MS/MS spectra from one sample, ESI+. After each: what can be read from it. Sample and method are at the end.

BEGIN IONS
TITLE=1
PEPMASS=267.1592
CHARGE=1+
267.1589 84 precursor
249.1485 61 C15H21O3+ loss of H2O
235.1331 74 C14H19O3+ loss of CH4O
217.1226 79 C14H17O2+ loss of CH6O2
207.1381 100 C13H19O2+ loss of C2H4O2
199.1117 10 C14H15O+ loss of CH8O3
193.1224 27 C12H17O2+ loss of C3H6O2
189.1275 39 C13H17O+ loss of C2H6O3
175.1118 14 C12H15O+ loss of C3H8O3
171.1169 14 C13H15+ loss of C2H8O4
165.1275 10 C11H17O+ loss of C4H6O3
163.1118 13 C11H15O+ loss of C4H8O3
161.1327 11 C12H17+ loss of C3H6O4
151.1118 14 C10H15O+ loss of C5H8O3
151.0756 10 C9H11O2+ loss of C6H12O2
123.0804 10 C8H11O+ loss of C7H12O3
97.0648 20 C6H9O+ loss of C9H14O3
93.0699 11 C7H9+ loss of C8H14O4
END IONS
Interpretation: Ion formula C15H23O4+; adduct and structure open. (p = 1.00). RT 7.7 min.

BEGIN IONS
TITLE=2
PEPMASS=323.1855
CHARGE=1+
273.1485 62 C17H21O3+ loss of CH6O2
259.1693 38 C17H23O2+ loss of CH2O2 + H2O
255.1381 78 C17H19O2+ loss of CH8O3
245.1538 49 C16H21O2+ loss of C2H6O3
227.1433 100 C16H19O+ loss of C2H8O4
209.1327 51 C16H17+ loss of C2H10O5
199.1483 48 C15H19+ loss of C3H8O5
185.1326 59 C14H17+ loss of C4H10O5
177.0912 24 C11H13O2+ loss of C7H14O3
169.1013 25 C13H13+ loss of C5H14O5
157.1014 38 C12H13+ loss of C6H14O5
145.1013 40
143.0857 36 C11H11+ loss of C7H16O5
131.0856 51
125.0598 48 C7H9O2+ loss of C11H18O3
119.0856 29 C9H11+
105.0700 41 C8H9+
81.0701 32 C6H9+
END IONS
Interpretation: Ion formula C18H27O5+; adduct and structure open. (p = 1.00). RT 7.8 min.

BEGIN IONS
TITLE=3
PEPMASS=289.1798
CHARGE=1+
289.1797 97 precursor
271.1693 39 C18H23O2+ loss of H2O
257.1537 57 C17H21O2+ loss of CH4O
243.1380 39 C16H19O2+ loss of C2H6O
239.1433 46 C17H19O+ loss of CH6O2
229.1590 100 C16H21O+ loss of C2H4O2
225.1278 39 C16H17O+ loss of C2H8O2
215.1434 43 C15H19O+ loss of C3H6O2
211.1485 97 C16H19+ loss of C2H6O3
197.1327 75 C15H17+ loss of C3H8O3
187.1483 40 C14H19+ loss of C4H6O3
169.1013 48 C13H13+ loss of C5H12O3
159.1170 34 C12H15+ loss of C6H10O3
157.1013 35 C12H13+ loss of C6H12O3
151.0755 44 C9H11O2+ loss of C9H14O
107.0856 32 C8H11+ loss of C10H14O3
105.0700 37 C8H9+ loss of C10H16O3
93.0700 58 C7H9+ loss of C11H16O3
END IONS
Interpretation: Ion formula C18H25O3+; adduct and structure open. (p = 1.00). RT 7.8 min.

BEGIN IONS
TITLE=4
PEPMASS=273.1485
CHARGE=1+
273.1487 100 precursor
255.1381 45 C17H19O2+ loss of H2O
227.1436 27 C16H19O+ loss of CH2O2
213.1279 16 C15H17O+ loss of C2H4O2
209.1334 15 C16H17+ loss of CH2O2 + H2O
206.1260 16
199.1485 19 C15H19+ loss of C2H2O3
195.1382 19
181.0861 17 C10H13O3+ loss of C7H8
163.1120 38 C11H15O+ loss of C6H6O2
157.1015 17 C12H13+ loss of C5H8O3
149.0599 88 C9H9O2+ loss of C8H12O
145.1013 32
121.1013 27 C9H13+ loss of C8H8O3
121.0649 37 C8H9O+ loss of C9H12O2
119.0857 15 C9H11+ loss of C8H10O3
105.0700 15 C8H9+ loss of C9H12O3
93.0700 16 C7H9+ loss of C10H12O3
END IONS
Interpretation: Ion formula C17H21O3+; adduct and structure open. (p = 0.98). RT 7.8 min.

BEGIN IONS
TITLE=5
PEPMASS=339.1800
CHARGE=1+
303.1589 26 C18H23O4+ loss of 2 H2O
285.1485 39 C18H21O3+ loss of 3 H2O
271.1329 64 C17H19O3+ loss of CH8O3
257.1536 35 C17H21O2+ loss of CH6O4
253.1224 80 C17H17O2+ loss of CH10O4
243.1380 100 C16H19O2+ loss of C2H8O4
229.1225 42 C15H17O2+ loss of C3H10O4
225.1277 95 C16H17O+ loss of C2H10O5
215.1432 54 C15H19O+ loss of C3H8O5
211.1119 28 C15H15O+ loss of C3H12O5
201.1275 23 C14H17O+ loss of C4H10O5
197.1326 90 C15H17+ loss of C3H10O6
183.1170 72 C14H15+ loss of C4H12O6
175.0756 23 C11H11O2+ loss of C7H16O4
157.1013 25 C12H13+ loss of C6H14O6
155.0856 25 C12H11+ loss of C6H16O6
143.0857 24 C11H11+ loss of C7H16O6
115.0754 26 C6H11O2+
END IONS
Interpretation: Ion C18H27O6+, likely [M+H]+ of C18H26O6; structure open. (p = 0.97). RT 7.8 min.

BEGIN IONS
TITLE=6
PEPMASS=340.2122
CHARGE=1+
323.1853 94 C18H27O5+ loss of NH3
305.1744 39 C18H25O4+ loss of H2O + NH3
287.1639 61 C18H23O3+ loss of 2 H2O + NH3
273.1484 65 C17H21O3+ loss of CH9NO2
259.1692 24 C17H23O2+ loss of CH7NO3
255.1380 100 C17H19O2+ loss of CH11NO3
245.1536 29 C16H21O2+ loss of C2H9NO3
227.1432 76 C16H19O+ loss of C2H11NO4
209.1326 35 C16H17+ loss of C2H13NO5
199.1482 29 C15H19+ loss of C3H11NO5
185.1325 36 C14H17+ loss of C4H13NO5
169.1012 21 C13H13+ loss of C5H17NO5
163.1118 33 C11H15O+ loss of C7H15NO4
157.1012 22 C12H13+ loss of C6H17NO5
145.1012 46
131.0856 25
115.0754 25 C6H11O2+
105.0699 33 C8H9+
END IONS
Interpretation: Ion C18H30NO5+, likely [M+NH4]+ of C18H26O5; structure open. (p = 0.96). RT 7.8 min.

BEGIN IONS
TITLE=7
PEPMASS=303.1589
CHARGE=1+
303.1591 72 precursor
285.1487 53 C18H21O3+ loss of H2O
271.1330 70 C17H19O3+ loss of CH4O
257.1536 36 C17H21O2+ loss of CH2O2
253.1225 84 C17H17O2+ loss of CH6O2
243.1382 74 C16H19O2+ loss of C2H4O2
229.1227 61 C15H17O2+ loss of C3H6O2
225.1278 100 C16H17O+ loss of C2H6O3
215.1435 33 C15H19O+ loss of C3H4O3
211.1122 47 C15H15O+ loss of C3H8O3
207.1174 31 C16H15+ loss of C2H8O4
197.1327 75 C15H17+ loss of C3H6O4
183.1171 86 C14H15+ loss of C4H8O4
157.1013 33 C12H13+ loss of C6H10O4
155.0857 35 C12H11+ loss of C6H12O4
143.0858 33 C11H11+ loss of C7H12O4
131.0857 43
81.0701 32 C6H9+
END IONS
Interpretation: Ion formula C18H23O4+; adduct and structure open. (p = 0.97). RT 7.8 min.

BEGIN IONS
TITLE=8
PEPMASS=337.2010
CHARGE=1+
337.2009 100 precursor
305.1742 13 C18H25O4+ loss of CH4O
287.1639 9 C18H23O3+ loss of CH6O2
255.1379 9 C17H19O2+ loss of C2H10O3
235.1331 87 C14H19O3+ loss of C5H10O2
227.1433 10 C16H19O+ loss of C3H10O4
217.1228 7 C14H17O2+ loss of C5H12O3
213.1277 12
209.1327 7 C16H17+ loss of C3H12O5
207.1381 16 C13H19O2+ loss of C6H10O3
195.1171 7
189.1276 11 C13H17O+ loss of C6H12O4
159.0806 7 C11H11O+ loss of C8H18O4
157.1013 8 C12H13+ loss of C7H16O5
151.0755 33 C9H11O2+ loss of C10H18O3
131.0856 8
119.0856 7 C9H11+
97.0285 24 C5H5O2+
END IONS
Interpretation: Ion formula C19H29O5+; adduct and structure open. (p = 0.99). RT 7.8 min.

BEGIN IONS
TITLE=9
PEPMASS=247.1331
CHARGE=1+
247.1331 86 precursor
229.1226 41 C15H17O2+ loss of H2O
211.1119 7 C15H15O+ loss of 2 H2O
205.1225 14 C13H17O2+ loss of C2H2O
201.1275 49 C14H17O+ loss of CH2O2
187.1118 11 C13H15O+ loss of C2H4O2
183.1169 10 C14H15+ loss of CH2O2 + H2O
173.1326 12 C13H17+ loss of C2H2O3
173.0963 30 C12H13O+ loss of C3H6O2
159.1168 15 C12H15+ loss of C3H4O3
159.0807 75 C11H11O+ loss of C4H8O2
147.0805 5 C10H11O+ loss of C5H8O2
145.1013 21
133.0649 100 C9H9O+ loss of C6H10O2
131.0857 21
119.0856 8 C9H11+ loss of C6H8O3
105.0700 53 C8H9+ loss of C7H10O3
95.0856 5 C7H11+ loss of C8H8O3
END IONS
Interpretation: Ion formula C15H19O3+; adduct and structure open. (p = 1.00). RT 7.8 min.

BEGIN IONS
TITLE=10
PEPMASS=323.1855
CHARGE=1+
305.1745 26 C18H25O4+ loss of H2O
291.1589 31 C17H23O4+ loss of CH4O
287.1642 20 C18H23O3+ loss of 2 H2O
273.1486 100 C17H21O3+ loss of CH6O2
255.1382 68 C17H19O2+ loss of CH8O3
245.1539 85 C16H21O2+ loss of C2H6O3
229.1590 31 C16H21O+ loss of C2H6O4
227.1434 77 C16H19O+ loss of C2H8O4
217.1590 43 C15H21O+ loss of C3H6O4
209.1328 27 C16H17+ loss of C2H10O5
199.1483 64 C15H19+ loss of C3H8O5
185.1327 42 C14H17+ loss of C4H10O5
157.1014 25 C12H13+ loss of C6H14O5
145.1014 27
143.0857 23 C11H11+ loss of C7H16O5
131.0856 22
119.0856 22 C9H11+
105.0700 27 C8H9+
END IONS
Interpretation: Ion formula C18H27O5+; adduct and structure open. (p = 1.00). RT 7.9 min.

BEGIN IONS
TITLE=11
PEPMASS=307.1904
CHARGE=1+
307.1898 50 precursor
289.1797 100 C18H25O3+ loss of H2O
275.1640 52 C17H23O3+ loss of CH4O
257.1537 75 C17H21O2+ loss of CH6O2
239.1433 29 C17H19O+ loss of CH8O3
229.1589 40 C16H21O+ loss of C2H6O3
215.1432 34 C15H19O+ loss of C3H8O3
215.1076 27
211.1484 47 C16H19+ loss of C2H8O4
197.1327 39 C15H17+ loss of C3H10O4
187.1120 24 C13H15O+ loss of C5H12O3
169.1014 47
165.0912 54 C10H13O2+ loss of C8H14O2
133.1012 24 C10H13+ loss of C8H14O4
131.0856 24
115.0755 35 C6H11O2+ loss of C12H16O2
109.0649 24 C7H9O+ loss of C11H18O3
95.0856 23 C7H11+
END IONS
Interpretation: Ion formula C18H27O4+; adduct and structure open. (p = 1.00). RT 7.9 min.

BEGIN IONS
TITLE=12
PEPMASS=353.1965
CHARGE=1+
271.1330 41 C17H19O3+ loss of C2H10O3
261.1487 100 C16H21O3+ loss of C3H8O3
253.1227 26 C17H17O2+ loss of C2H12O4
243.1382 91 C16H19O2+ loss of C3H10O4
225.1279 34 C16H17O+ loss of C3H12O5
219.1020 73 C13H15O3+ loss of C6H14O3
215.1433 50 C15H19O+ loss of C4H10O5
215.1080 24
201.0912 62
197.1327 48
193.0862 74 C11H13O3+ loss of C8H16O3
187.0756 24 C12H11O2+ loss of C7H18O4
157.1015 43 C12H13+ loss of C7H16O6
145.1014 29
143.0857 27 C11H11+
119.0857 25 C9H11+
107.0857 25 C8H11+
81.0701 23 C6H9+
END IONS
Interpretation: Ion C19H29O6+, likely [M+H]+ of C19H28O6; structure open. (p = 0.95). RT 7.9 min.

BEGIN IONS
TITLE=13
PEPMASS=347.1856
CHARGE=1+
347.1840 100 precursor
329.1754 21 C20H25O4+ loss of H2O
311.1642 32 C20H23O3+ loss of 2 H2O
283.1692 36 C19H23O2+ loss of CH2O2 + H2O
265.1609 16
227.1433 28 C16H19O+ loss of C4H8O4
213.1276 23 C15H17O+ loss of C5H10O4
209.1329 17 C16H17+ loss of C4H10O5
195.1171 23 C15H15+ loss of C5H12O5
183.1170 17 C14H15+ loss of C6H12O5
157.1015 20 C12H13+ loss of C8H14O5
145.1013 23
143.0857 19 C11H11+
131.0857 19
119.0857 22 C9H11+
115.0755 18 C6H11O2+
105.0700 16 C8H9+
95.0856 15 C7H11+
END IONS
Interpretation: Ion formula C20H27O5+; adduct and structure open. (p = 0.99). RT 7.9 min.

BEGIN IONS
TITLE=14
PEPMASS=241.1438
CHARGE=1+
241.1427 6 precursor
209.1173 100 C12H17O3+ loss of CH4O
191.1067 42 C12H15O2+ loss of CH6O2
177.0910 13 C11H13O2+ loss of C2H8O2
167.1067 27 C10H15O2+ loss of C3H6O2
165.1274 2
163.1118 6 C11H15O+ loss of C2H6O3
159.0805 9 C11H11O+ loss of C2H10O3
151.0754 4
149.0961 6 C10H13O+ loss of C3H8O3
135.0804 3
133.1011 3
131.0855 11
123.0804 9 C8H11O+ loss of C5H10O3
121.1012 4
107.0855 6 C8H11+ loss of C5H10O4
END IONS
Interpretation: Ion C13H21O4+, likely [M+H]+ of C13H20O4; structure open. (p = 0.99). RT 7.9 min.

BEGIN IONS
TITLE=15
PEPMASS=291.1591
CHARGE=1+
291.1592 46 precursor
273.1485 100 C17H21O3+ loss of H2O
255.1380 36 C17H19O2+ loss of 2 H2O
245.1537 83 C16H21O2+ loss of CH2O2
227.1432 34 C16H19O+ loss of CH2O2 + H2O
217.0862 16 C13H13O3+ loss of C4H10O
209.1327 14
199.1482 22
189.0910 15 C12H13O2+ loss of C5H10O2
185.1326 22 C14H17+ loss of C3H6O4
173.0962 15 C12H13O+ loss of C5H10O3
159.1169 19 C12H15+ loss of C5H8O4
157.1013 22 C12H13+ loss of C5H10O4
145.1012 39
143.0856 16 C11H11+ loss of C6H12O4
131.0856 16
119.0856 17 C9H11+ loss of C8H12O4
105.0699 17 C8H9+ loss of C9H14O4
END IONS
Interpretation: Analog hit: Damsin | C=C1C(=O)OC2C1CCC(C)C1CCC(=O)C12C | [M+H]+ | delta +42.0106 | +C2H2O. That gives C17H22O4 ([M+H]+). Likely change: an acetyl group added. The scaffold is a hypothesis. Possibly an in-source product of scan 10. RT 7.9 min.

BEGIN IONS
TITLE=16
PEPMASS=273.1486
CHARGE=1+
273.1487 100 precursor
255.1380 41 C17H19O2+ loss of H2O
245.1537 17 C16H21O2+ loss of CO
227.1432 38 C16H19O+ loss of CH2O2
213.1276 12 C15H17O+ loss of C2H4O2
209.1327 17 C16H17+ loss of CH2O2 + H2O
199.1482 24 C15H19+ loss of C2H2O3
185.1325 14 C14H17+ loss of C3H4O3
173.0962 11 C12H13O+ loss of C5H8O2
171.1169 12 C13H15+ loss of C4H6O3
169.1013 12 C13H13+ loss of C4H8O3
159.1169 11 C12H15+ loss of C5H6O3
157.1013 25 C12H13+ loss of C5H8O3
145.1013 37
143.0857 15 C11H11+ loss of C6H10O3
131.0856 13
119.0856 10 C9H11+ loss of C8H10O3
105.0700 10 C8H9+ loss of C9H12O3
END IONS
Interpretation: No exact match. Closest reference: a known compound, C=C1C(=O)OC2C1CCC(C)C(CCC(=O)O)C2(C)O ([M+H-2H2O]+ 247.1329), shifted by +26.0157 (+C2H2). Ion formula C17H21O3+. The formula is firmer than the structure. Co-elutes with scan 10, which gives this ion as a fragment: possibly formed in the source. RT 7.9 min.

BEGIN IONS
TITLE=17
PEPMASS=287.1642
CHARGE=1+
287.1638 100 precursor
269.1535 18 C18H21O2+ loss of H2O
255.1381 55 C17H19O2+ loss of CH4O
237.1278 19 C17H17O+ loss of CH6O2
227.1433 69 C16H19O+ loss of C2H4O2
213.1275 93 C15H17O+ loss of C3H6O2
209.1328 34 C16H17+ loss of C2H6O3
199.1482 26 C15H19+ loss of C3H4O3
199.1118 19 C14H15O+ loss of C4H8O2
195.1170 39 C15H15+ loss of C3H8O3
185.1326 64 C14H17+ loss of C4H6O3
185.0966 15 C13H13O+ loss of C5H10O2
171.1169 19 C13H15+ loss of C5H8O3
157.1013 31 C12H13+ loss of C6H10O3
145.1012 18
143.0857 20 C11H11+ loss of C7H12O3
131.0856 16
115.0754 39 C6H11O2+ loss of C12H12O
END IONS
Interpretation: Ion formula C18H23O3+; adduct and structure open. (p = 1.00). RT 7.9 min.

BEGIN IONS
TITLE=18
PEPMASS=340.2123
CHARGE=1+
323.1853 50 C18H27O5+ loss of NH3
305.1745 65 C18H25O4+ loss of H2O + NH3
291.1588 70 C17H23O4+ loss of CH7NO
287.1640 63 C18H23O3+ loss of 2 H2O + NH3
273.1485 100 C17H21O3+ loss of CH9NO2
259.1692 33 C17H23O2+ loss of CH7NO3
255.1380 74 C17H19O2+ loss of CH11NO3
249.1123 40
245.1537 60 C16H21O2+ loss of C2H9NO3
231.1019 63
227.1433 91 C16H19O+ loss of C2H11NO4
217.0863 33
199.1482 45 C15H19+ loss of C3H11NO5
185.1326 62 C14H17+ loss of C4H13NO5
159.1170 35 C12H15+ loss of C6H15NO5
157.1012 29 C12H13+ loss of C6H17NO5
145.1012 47
115.0754 33 C6H11O2+
END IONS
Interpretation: Ion formula C18H30NO5+; adduct and structure open. (p = 1.00). RT 7.9 min.

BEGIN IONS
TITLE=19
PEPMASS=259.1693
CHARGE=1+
259.1694 92 precursor
227.1434 100 C16H19O+ loss of CH4O
209.1331 16 C16H17+ loss of CH6O2
199.1483 66 C15H19+ loss of C2H4O2
185.1327 86 C14H17+ loss of C3H6O2
185.0970 14 C13H13O+ loss of C4H10O
183.1170 9 C14H15+ loss of C3H8O2
171.1170 17 C13H15+ loss of C4H8O2
171.0807 7 C12H11O+ loss of C5H12O
170.1091 6
157.1014 47 C12H13+ loss of C5H10O2
145.1013 37
143.0857 20 C11H11+ loss of C6H12O2
131.0856 12
119.0856 6 C9H11+ loss of C8H12O2
115.0755 80 C6H11O2+ loss of C11H12
107.0856 6 C8H11+ loss of C9H12O2
105.0700 8 C8H9+ loss of C9H14O2
END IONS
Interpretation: Ion formula C17H23O2+; adduct and structure open. (p = 1.00). RT 7.9 min.

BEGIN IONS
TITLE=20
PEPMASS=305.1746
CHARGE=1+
305.1745 84 precursor
287.1642 88 C18H23O3+ loss of H2O
273.1486 49 C17H21O3+ loss of CH4O
259.1693 45 C17H23O2+ loss of CH2O2
255.1382 72 C17H19O2+ loss of CH6O2
231.1020 60 C14H15O3+ loss of C4H10O
227.1434 100 C16H19O+ loss of C2H6O3
213.1275 40 C15H17O+ loss of C3H8O3
209.1328 32 C16H17+ loss of C2H8O4
199.1484 57 C15H19+ loss of C3H6O4
187.1483 32 C14H19+ loss of C4H6O4
185.1327 91 C14H17+ loss of C4H8O4
171.1170 31 C13H15+ loss of C5H10O4
159.1170 34 C12H15+ loss of C6H10O4
157.1014 49 C12H13+ loss of C6H12O4
145.1013 48
143.0857 33 C11H11+ loss of C7H14O4
115.0755 36 C6H11O2+ loss of C12H14O2
END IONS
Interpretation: Ion formula C18H25O4+; adduct and structure open. (p = 1.00) Possibly an in-source product of scan 18. RT 7.9 min.

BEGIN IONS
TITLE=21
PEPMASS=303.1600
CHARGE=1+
303.1588 47 precursor
285.1485 38 C18H21O3+ loss of H2O
271.1329 80 C17H19O3+ loss of CH4O
253.1224 71 C17H17O2+ loss of CH6O2
243.1381 94 C16H19O2+ loss of C2H4O2
235.1120 23 C17H15O+ loss of CH8O3
225.1276 100 C16H17O+ loss of C2H6O3
215.1433 50 C15H19O+ loss of C3H4O3
211.1119 17 C15H15O+ loss of C3H8O3
207.1171 46 C16H15+ loss of C2H8O4
197.1326 45 C15H17+ loss of C3H6O4
183.1169 42 C14H15+ loss of C4H8O4
181.1013 14 C14H13+ loss of C4H10O4
173.0963 14 C12H13O+ loss of C6H10O3
169.1013 15 C13H13+ loss of C5H10O4
155.0856 27 C12H11+ loss of C6H12O4
143.0856 18 C11H11+ loss of C7H12O4
119.0856 15 C9H11+ loss of C9H12O4
END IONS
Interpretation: Ion formula C18H23O4+; adduct and structure open. (p = 0.91). RT 7.9 min.

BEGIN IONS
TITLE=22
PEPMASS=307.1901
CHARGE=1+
307.1897 100 precursor
289.1794 96 C18H25O3+ loss of H2O
275.1637 64 C17H23O3+ loss of CH4O
257.1537 85 C17H21O2+ loss of CH6O2
239.1432 49 C17H19O+ loss of CH8O3
229.1590 83 C16H21O+ loss of C2H6O3
215.1432 39 C15H19O+ loss of C3H8O3
211.1483 72 C16H19+ loss of C2H8O4
197.1326 56 C15H17+ loss of C3H10O4
187.1120 39 C13H15O+ loss of C5H12O3
169.1012 43
161.0962 34 C11H13O+ loss of C7H14O3
159.1170 41 C12H15+ loss of C6H12O4
145.1013 41
133.1013 37 C10H13+ loss of C8H14O4
131.0856 34
119.0856 35 C9H11+ loss of C9H16O4
107.0856 33 C8H11+
END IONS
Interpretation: Ion formula C18H27O4+; adduct and structure open. (p = 0.94). RT 8.0 min.

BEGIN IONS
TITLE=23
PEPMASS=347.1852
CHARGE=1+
347.1841 100 precursor
329.1750 13 C20H25O4+ loss of H2O
283.1693 18 C19H23O2+ loss of CH2O2 + H2O
269.1540 13 C18H21O2+ loss of C2H6O3
255.1384 13 C17H19O2+ loss of C3H8O3
227.1434 32 C16H19O+ loss of C4H8O4
213.1276 25 C15H17O+ loss of C5H10O4
209.1329 18 C16H17+ loss of C4H10O5
195.1171 23 C15H15+ loss of C5H12O5
185.1327 17 C14H17+ loss of C6H10O5
183.1170 13 C14H15+ loss of C6H12O5
157.1014 18 C12H13+ loss of C8H14O5
145.1013 17
143.0858 13 C11H11+
131.0856 13
129.0184 12 C5H5O4+
119.0856 14 C9H11+
115.0755 13 C6H11O2+
END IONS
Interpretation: Ion formula C20H27O5+; adduct and structure open. (p = 1.00). RT 8.0 min.

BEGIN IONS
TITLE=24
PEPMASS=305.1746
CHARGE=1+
305.1745 100 precursor
287.1641 31 C18H23O3+ loss of H2O
273.1486 54 C17H21O3+ loss of CH4O
255.1382 44 C17H19O2+ loss of CH6O2
245.1537 25 C16H21O2+ loss of C2H4O2
231.1382 74 C15H19O2+ loss of C3H6O2
227.1434 59 C16H19O+ loss of C2H6O3
213.1276 42 C15H17O+ loss of C3H8O3
209.1329 30 C16H17+ loss of C2H8O4
203.1434 45 C14H19O+ loss of C4H6O3
199.1485 24 C15H19+ loss of C3H6O4
185.1328 24 C14H17+ loss of C4H8O4
175.1119 83 C12H15O+ loss of C6H10O3
173.0963 77 C12H13O+ loss of C6H12O3
159.1171 22 C12H15+ loss of C6H10O4
157.1014 35 C12H13+ loss of C6H12O4
145.1013 30
131.0857 20
END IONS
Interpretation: Ion formula C18H25O4+; adduct and structure open. (p = 0.97). RT 8.0 min.

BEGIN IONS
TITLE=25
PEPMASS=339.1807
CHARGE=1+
321.1698 25 C18H25O5+ loss of H2O
303.1589 19 C18H23O4+ loss of 2 H2O
289.1433 78 C17H21O4+ loss of CH6O2
285.1484 11 C18H21O3+ loss of 3 H2O
275.1641 65 C17H23O3+ loss of CH2O2 + H2O
271.1329 33 C17H19O3+ loss of CH8O3
261.1486 22 C16H21O3+ loss of C2H6O3
257.1537 29 C17H21O2+ loss of CH6O4
253.1223 13 C17H17O2+ loss of CH10O4
247.1694 13 C16H23O2+ loss of C2H4O4
243.1381 100 C16H19O2+ loss of C2H8O4
225.1277 40 C16H17O+ loss of C2H10O5
215.1433 62 C15H19O+ loss of C3H8O5
201.1274 11 C14H17O+ loss of C4H10O5
201.0912 31
197.1326 44 C15H17+ loss of C3H10O6
183.1169 18 C14H15+ loss of C4H12O6
157.1013 12 C12H13+ loss of C6H14O6
END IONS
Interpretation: Ion formula C18H27O6+; adduct and structure open. (p = 1.00). RT 8.0 min.

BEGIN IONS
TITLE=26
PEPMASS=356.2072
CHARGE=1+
339.1805 15 C18H27O6+ loss of NH3
321.1697 95 C18H25O5+ loss of H2O + NH3
303.1588 38 C18H23O4+ loss of 2 H2O + NH3
289.1433 100 C17H21O4+ loss of CH9NO2
285.1483 14 C18H21O3+ loss of H9NO3
275.1641 99 C17H23O3+ loss of CH7NO3
271.1329 35 C17H19O3+ loss of CH11NO3
261.1485 21 C16H21O3+ loss of C2H9NO3
257.1536 29 C17H21O2+ loss of CH9NO4
253.1223 12 C17H17O2+ loss of CH13NO4
247.1693 19 C16H23O2+ loss of C2H7NO4
245.1537 10 C16H21O2+ loss of C2H9NO4
243.1380 93 C16H19O2+ loss of C2H11NO4
225.1277 30 C16H17O+ loss of C2H13NO5
215.1433 55 C15H19O+ loss of C3H11NO5
201.0911 22
197.1326 29 C15H17+ loss of C3H13NO6
183.1169 9 C14H15+ loss of C4H15NO6
END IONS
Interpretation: Ion C18H30NO6+, likely [M+NH4]+ of C18H26O6; structure open. (p = 1.00). RT 8.0 min.

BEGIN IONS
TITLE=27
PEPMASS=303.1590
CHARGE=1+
271.1329 54 C17H19O3+ loss of CH4O
253.1224 96 C17H17O2+ loss of CH6O2
243.1380 68 C16H19O2+ loss of C2H4O2
235.1120 39 C17H15O+ loss of CH8O3
227.1069 33 C15H15O2+ loss of C3H8O2
225.1276 100 C16H17O+ loss of C2H6O3
215.1432 42 C15H19O+ loss of C3H4O3
209.0963 56 C15H13O+ loss of C3H10O3
207.1171 50 C16H15+ loss of C2H8O4
201.0911 36 C13H13O2+ loss of C5H10O2
199.1118 33 C14H15O+ loss of C4H8O3
197.1326 99 C15H17+ loss of C3H6O4
183.1169 45 C14H15+ loss of C4H8O4
181.1013 39 C14H13+ loss of C4H10O4
173.0962 30 C12H13O+ loss of C6H10O3
155.0856 45 C12H11+ loss of C6H12O4
143.0856 46 C11H11+ loss of C7H12O4
129.0699 37 C10H9+ loss of C8H14O4
END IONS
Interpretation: Ion formula C18H23O4+; adduct and structure open. (p = 0.91). RT 8.0 min.

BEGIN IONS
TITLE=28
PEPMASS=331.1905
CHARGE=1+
331.1910 100 precursor
313.1794 54 C20H25O3+ loss of H2O
295.1688 24 C20H23O2+ loss of 2 H2O
285.1841 30
267.1743 24 C19H23O+ loss of CH2O2 + H2O
203.1068 34 C13H15O2+ loss of C7H12O2
183.1170 22 C14H15+ loss of C6H12O4
167.0708 20 C9H11O3+ loss of C11H16O
157.1013 21 C12H13+ loss of C8H14O4
145.1013 24
143.0857 23 C11H11+ loss of C9H16O4
135.0442 27 C8H7O2+ loss of C12H20O2
131.0856 20
119.0856 20 C9H11+
115.0391 34 C5H7O3+
109.1013 31 C8H13+
107.0493 19 C7H7O+
95.0856 20 C7H11+
END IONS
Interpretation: Ion formula C20H27O4+; adduct and structure open. (p = 1.00). RT 8.1 min.

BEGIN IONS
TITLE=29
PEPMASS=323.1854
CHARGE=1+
273.1485 100 C17H21O3+ loss of CH6O2
255.1380 31 C17H19O2+ loss of CH8O3
245.1537 49 C16H21O2+ loss of C2H6O3
231.1381 5 C15H19O2+ loss of C3H8O3
227.1432 11 C16H19O+ loss of C2H8O4
211.1482 5 C16H19+ loss of C2H8O5
209.1326 7 C16H17+ loss of C2H10O5
199.1482 6 C15H19+ loss of C3H8O5
199.0755 4
189.0910 6 C12H13O2+ loss of C6H14O3
173.0962 5 C12H13O+ loss of C6H14O4
169.1013 6 C13H13+ loss of C5H14O5
157.1013 5 C12H13+ loss of C6H14O5
145.1013 8
143.0856 5 C11H11+ loss of C7H16O5
131.0855 5
119.0856 5 C9H11+
105.0699 6 C8H9+
END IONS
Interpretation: Ion formula C18H27O5+; adduct and structure open. (p = 1.00). RT 8.1 min.

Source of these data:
Source given for the study: environmental samples
MS platform: Q Exactive
Preparation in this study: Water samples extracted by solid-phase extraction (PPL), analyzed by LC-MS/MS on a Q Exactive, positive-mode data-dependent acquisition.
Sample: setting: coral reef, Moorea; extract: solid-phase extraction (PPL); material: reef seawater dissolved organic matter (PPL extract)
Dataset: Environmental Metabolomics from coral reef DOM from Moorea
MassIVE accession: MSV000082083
